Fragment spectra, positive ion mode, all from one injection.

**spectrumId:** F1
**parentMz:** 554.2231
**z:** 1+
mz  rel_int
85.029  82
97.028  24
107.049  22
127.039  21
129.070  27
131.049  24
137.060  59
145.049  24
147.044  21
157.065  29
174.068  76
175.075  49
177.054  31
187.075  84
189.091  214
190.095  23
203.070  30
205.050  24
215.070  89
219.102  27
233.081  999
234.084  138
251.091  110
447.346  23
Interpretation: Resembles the [M+NH4]+ spectrum of Isolariciresinol 9'-O-glucoside (COc1cc(C2c3cc(O)c(OC)cc3CC(CO)C2COC2OC(CO)C(O)C(O)C2O)ccc1O, m/z 540.2439); the precursor differs by +O -H2. Formula C26H32O12, [M+NH4]+. The scaffold is a hypothesis. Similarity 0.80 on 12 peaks. tR 2.5 min.
Assigned peaks: m/z 251.091 C13H15O5+; m/z 233.081 C13H13O4+; m/z 219.102 C13H15O3+; m/z 215.070 C13H11O3+; m/z 203.070 C12H11O3+; m/z 189.091 C12H13O2+; m/z 187.075 C12H11O2+; m/z 175.075 C11H11O2+; m/z 157.065 C11H9O+; m/z 131.049 C9H7O+; m/z 129.070 C10H9+; m/z 127.039 C6H7O3+

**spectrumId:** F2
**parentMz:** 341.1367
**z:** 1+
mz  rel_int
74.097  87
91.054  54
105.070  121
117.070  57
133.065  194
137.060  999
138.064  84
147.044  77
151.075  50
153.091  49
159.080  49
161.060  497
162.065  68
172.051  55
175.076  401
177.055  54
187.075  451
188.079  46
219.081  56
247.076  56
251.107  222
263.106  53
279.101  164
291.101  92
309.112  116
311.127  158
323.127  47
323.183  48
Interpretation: Composition C20H21O5+; not identified further. tR 2.6 min.
Assigned peaks: m/z 323.127 C20H19O4+; m/z 311.127 C19H19O4+; m/z 309.112 C19H17O4+; m/z 291.101 C19H15O3+; m/z 279.101 C18H15O3+; m/z 263.106 C18H15O2+; m/z 251.107 C17H15O2+; m/z 247.076 C17H11O2+; m/z 219.081 C16H11O+; m/z 187.075 C12H11O2+; m/z 177.055 C10H9O3+; m/z 175.076 C11H11O2+; m/z 161.060 C10H9O2+; m/z 159.080 C11H11O+; m/z 153.091 C9H13O2+; m/z 151.075 C9H11O2+; m/z 147.044 C9H7O2+; m/z 133.065 C9H9O+; m/z 117.070 C9H9+; m/z 105.070 C8H9+; m/z 91.054 C7H7+

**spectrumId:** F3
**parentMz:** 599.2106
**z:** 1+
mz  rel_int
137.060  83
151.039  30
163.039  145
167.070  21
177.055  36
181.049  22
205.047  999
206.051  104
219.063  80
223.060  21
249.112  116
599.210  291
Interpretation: Ion C29H36NaO12+, likely [M+Na]+ of C29H36O12; structure open. tR 2.6 min.
Assigned peaks: m/z 599.210 C29H36NaO12+ (precursor); m/z 249.112 C14H17O4+; m/z 219.063 C10H12NaO4+; m/z 205.047 C9H10NaO4+; m/z 163.039 C9H7O3+

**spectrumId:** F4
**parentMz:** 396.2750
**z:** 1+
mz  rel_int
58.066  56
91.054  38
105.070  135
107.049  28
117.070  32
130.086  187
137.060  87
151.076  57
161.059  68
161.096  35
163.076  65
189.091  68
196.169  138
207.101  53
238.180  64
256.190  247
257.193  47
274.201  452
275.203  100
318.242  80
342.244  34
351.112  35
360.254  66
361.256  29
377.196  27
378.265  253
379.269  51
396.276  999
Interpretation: Ion C22H38NO5+, likely [M+H]+ of C22H37NO5; structure open. tR 2.6 min.
Assigned peaks: m/z 396.276 C22H38NO5+ (precursor); m/z 378.265 C22H36NO4+; m/z 360.254 C22H34NO3+; m/z 342.244 C22H32NO2+; m/z 318.242 C20H32NO2+; m/z 274.201 C14H28NO4+; m/z 256.190 C14H26NO3+; m/z 238.180 C14H24NO2+; m/z 207.101 C12H15O3+; m/z 196.169 C12H22NO+; m/z 189.091 C12H13O2+; m/z 163.076 C10H11O2+; m/z 161.096 C11H13O+; m/z 161.059 C10H9O2+; m/z 151.076 C9H11O2+; m/z 130.086 C6H12NO2+; m/z 117.070 C9H9+; m/z 107.049 C7H7O+; m/z 105.070 C8H9+; m/z 91.054 C7H7+; m/z 58.066 C3H8N+

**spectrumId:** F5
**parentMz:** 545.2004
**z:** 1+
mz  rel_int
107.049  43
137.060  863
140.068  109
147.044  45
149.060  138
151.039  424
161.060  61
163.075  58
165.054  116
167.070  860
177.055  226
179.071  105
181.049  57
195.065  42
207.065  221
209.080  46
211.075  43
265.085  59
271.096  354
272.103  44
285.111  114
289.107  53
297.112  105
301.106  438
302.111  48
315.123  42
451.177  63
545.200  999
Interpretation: Ion C28H33O11+, likely [M+H]+ of C28H32O11; structure open. tR 2.6 min.
Assigned peaks: m/z 545.200 C28H33O11+ (precursor); m/z 451.177 C26H27O7+; m/z 315.123 C18H19O5+; m/z 301.106 C17H17O5+; m/z 297.112 C18H17O4+; m/z 289.107 C16H17O5+; m/z 285.111 C17H17O4+; m/z 271.096 C16H15O4+; m/z 265.085 C17H13O3+; m/z 211.075 C14H11O2+; m/z 209.080 C11H13O4+; m/z 207.065 C11H11O4+; m/z 195.065 C10H11O4+; m/z 181.049 C9H9O4+; m/z 179.071 C10H11O3+; m/z 177.055 C10H9O3+; m/z 167.070 C9H11O3+; m/z 165.054 C9H9O3+; m/z 163.075 C10H11O2+; m/z 161.060 C10H9O2+; m/z 151.039 C8H7O3+; m/z 149.060 C9H9O2+; m/z 147.044 C9H7O2+; m/z 107.049 C7H7O+

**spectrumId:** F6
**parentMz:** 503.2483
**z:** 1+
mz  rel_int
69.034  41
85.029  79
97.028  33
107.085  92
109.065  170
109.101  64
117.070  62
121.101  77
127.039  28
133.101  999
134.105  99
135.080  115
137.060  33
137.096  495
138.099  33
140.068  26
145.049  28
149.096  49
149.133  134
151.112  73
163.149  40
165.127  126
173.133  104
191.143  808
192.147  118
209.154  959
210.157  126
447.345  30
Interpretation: Composition C24H39O11+; not identified further. Likely class: Fatty Acyls. tR 2.6 min.
Assigned peaks: m/z 209.154 C13H21O2+; m/z 191.143 C13H19O+; m/z 173.133 C13H17+; m/z 165.127 C11H17O+; m/z 151.112 C10H15O+; m/z 149.133 C11H17+; m/z 149.096 C10H13O+; m/z 137.096 C9H13O+; m/z 135.080 C9H11O+; m/z 133.101 C10H13+; m/z 121.101 C9H13+; m/z 117.070 C9H9+; m/z 109.101 C8H13+; m/z 109.065 C7H9O+; m/z 107.085 C8H11+; m/z 85.029 C4H5O2+; m/z 69.034 C4H5O+

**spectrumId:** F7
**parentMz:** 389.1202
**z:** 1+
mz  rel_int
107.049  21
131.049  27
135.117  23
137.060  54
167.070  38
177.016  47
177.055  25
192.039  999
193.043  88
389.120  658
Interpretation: Ion C18H22NaO8+, likely [M+Na]+ of C18H22O8; structure open. tR 2.6 min.
Assigned peaks: m/z 389.120 C18H22NaO8+ (precursor); m/z 192.039 C8H9NaO4+•; m/z 177.016 C7H6NaO4+
Possible structures for C18H22O8 [M+Na]+ (probability): COc1cc(C(O)C(CO)Oc2c(OC)cc(O)cc2OC)ccc1O (14%); COc1cc(C(O)COc2c(OC)cc(O)cc2OC)cc(OC)c1O (in silico) (3%); not listed (83%)

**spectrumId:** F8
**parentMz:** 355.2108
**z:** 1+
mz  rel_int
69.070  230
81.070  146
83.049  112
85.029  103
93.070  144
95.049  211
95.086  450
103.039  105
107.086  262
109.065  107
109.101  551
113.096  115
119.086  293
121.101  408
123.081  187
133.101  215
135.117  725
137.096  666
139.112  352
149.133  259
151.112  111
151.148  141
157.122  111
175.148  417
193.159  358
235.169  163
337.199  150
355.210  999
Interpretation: Level 3: related to the [M+H]+ ion of a known compound, CC1=C(CCC(C)OC2OC(CO)C(O)C(O)C2O)C(C)(C)CC(=O)C1, with -H2O (-18.0106 Da). Ion formula C19H31O6+. The scaffold is a hypothesis. tR 2.6 min.
Assigned peaks: m/z 355.210 C19H31O6+ (precursor); m/z 193.159 C13H21O+; m/z 175.148 C13H19+; m/z 151.148 C11H19+; m/z 151.112 C10H15O+; m/z 149.133 C11H17+; m/z 139.112 C9H15O+; m/z 137.096 C9H13O+; m/z 135.117 C10H15+; m/z 133.101 C10H13+; m/z 123.081 C8H11O+; m/z 121.101 C9H13+; m/z 119.086 C9H11+; m/z 113.096 C7H13O+; m/z 109.101 C8H13+; m/z 109.065 C7H9O+; m/z 107.086 C8H11+; m/z 95.086 C7H11+; m/z 95.049 C6H7O+; m/z 93.070 C7H9+; m/z 85.029 C4H5O2+; m/z 83.049 C5H7O+; m/z 81.070 C6H9+

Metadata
Sample origin: Mus musculus
Instrument: Q Exactive
Study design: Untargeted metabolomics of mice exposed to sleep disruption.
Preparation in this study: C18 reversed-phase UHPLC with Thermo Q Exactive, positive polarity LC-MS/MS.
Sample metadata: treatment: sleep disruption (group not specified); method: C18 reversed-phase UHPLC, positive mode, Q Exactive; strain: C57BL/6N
Title: ONR MouseStudy
